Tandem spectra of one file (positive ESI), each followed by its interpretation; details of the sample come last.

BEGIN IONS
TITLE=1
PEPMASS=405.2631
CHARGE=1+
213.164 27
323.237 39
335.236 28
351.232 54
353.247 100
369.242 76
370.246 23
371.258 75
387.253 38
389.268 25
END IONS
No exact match. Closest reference: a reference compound, COC(=O)CCC(C)C1CCC2C3C(O)CC4CC(O)CCC4(C)C3CC(=O)C12C ([M+H]+ 421.2949), shifted by -16.0313 (-CH4). That gives C24H36O5 ([M+H]+). The link is tentative. Retention 4.0 min.
Annotated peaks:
  213.164 C16H21+
  351.232 C24H31O2+ (3 H2O lost)
  369.242 C24H33O3+ (2 H2O lost)

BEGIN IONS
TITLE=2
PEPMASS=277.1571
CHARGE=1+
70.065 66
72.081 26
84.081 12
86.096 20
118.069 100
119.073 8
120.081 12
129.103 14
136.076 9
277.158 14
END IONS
Ion C12H25N2O3S+, likely [M+H]+ of C12H24N2O3S; structure open. Retention 1.8 min.
Annotated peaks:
  70.065 C4H8N+
  72.081 C4H10N+
  84.081 C5H10N+
  86.096 C5H12N+
  118.069 C5H12NS+
  120.081 C8H10N+
  129.103 C6H13N2O+
  136.076 C8H10NO+
  277.158 C12H25N2O3S+ precursor

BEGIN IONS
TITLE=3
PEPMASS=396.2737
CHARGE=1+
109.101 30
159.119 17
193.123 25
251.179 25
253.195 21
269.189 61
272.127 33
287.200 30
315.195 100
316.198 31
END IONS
Ion formula C22H38NO5+; adduct and structure open. Retention 3.6 min.
Annotated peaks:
  109.101 C8H13+
  193.123 C12H17O2+
  251.179 C19H23+
  253.195 C19H25+
  269.189 C19H25O+
  287.200 C19H27O2+
  315.195 C20H27O3+ (C2H11NO2 lost)

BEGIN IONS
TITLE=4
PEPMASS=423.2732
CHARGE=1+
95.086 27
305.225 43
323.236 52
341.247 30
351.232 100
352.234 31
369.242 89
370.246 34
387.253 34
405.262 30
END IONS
Level 3: related to the [M+H]+ ion of 3a-7,12-diketo-cholanic-acid, CC(CCC(=O)O)C1CCC2C3C(=O)CC4CC(O)CCC4(C)C3CC(=O)C12C, with +H2O (+18.0106 Da). That gives C24H39O6+. Probably water added: a hydrated form, or a less dehydrated ion of the same compound; the site is not known. Treat the relationship as a lead only. Retention 3.3 min.
Annotated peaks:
  95.086 C7H11+
  305.225 C23H29+
  323.236 C23H31O+
  341.247 C23H33O2+ (CH6O4 lost)
  351.232 C24H31O2+ (H8O4 lost)
  369.242 C24H33O3+ (3 H2O lost)
  387.253 C24H35O4+ (2 H2O lost)
  405.262 C24H37O5+ (H2O lost)

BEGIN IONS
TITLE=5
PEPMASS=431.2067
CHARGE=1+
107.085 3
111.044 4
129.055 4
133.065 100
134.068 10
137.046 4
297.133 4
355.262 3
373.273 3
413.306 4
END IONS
Ion C24H31O7+, likely [M+H]+ of C24H30O7; structure open. Likely class: Benzene and substituted derivatives. Retention 4.7 min.
Annotated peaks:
  111.044 C6H7O2+
  133.065 C9H9O+
  297.133 C15H21O6+

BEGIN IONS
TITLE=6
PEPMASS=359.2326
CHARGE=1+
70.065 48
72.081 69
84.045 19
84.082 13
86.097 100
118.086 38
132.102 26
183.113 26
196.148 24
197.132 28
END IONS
Formula C21H30N2O3 ([M+H]+), rings plus double bonds: 8. No structure assigned. Retention 1.8 min.
Annotated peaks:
  70.065 C4H8N+
  72.081 C4H10N+
  84.045 C4H6NO+
  84.082 C5H10N+
  86.097 C5H12N+
  118.086 C5H12NO2+
  132.102 C6H14NO2+
  183.113 C9H15N2O2+
  197.132 C15H17+

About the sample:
Organism or sample type: Mus musculus
Acquired on: Q-Exactive
Preparation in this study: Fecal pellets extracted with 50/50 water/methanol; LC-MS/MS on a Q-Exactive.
This injection: cage: 3; material: feces; setting: On counter; latitude and longitude as deposited: 32.84 N, 117.26 W; time: collection 8; medium: high-fat diet; extract: 50/50 water/methanol; dose: 8 weeks; genotype: LDLR knockout; treatment: room air control
Project: Mouse Fecal Metabolites
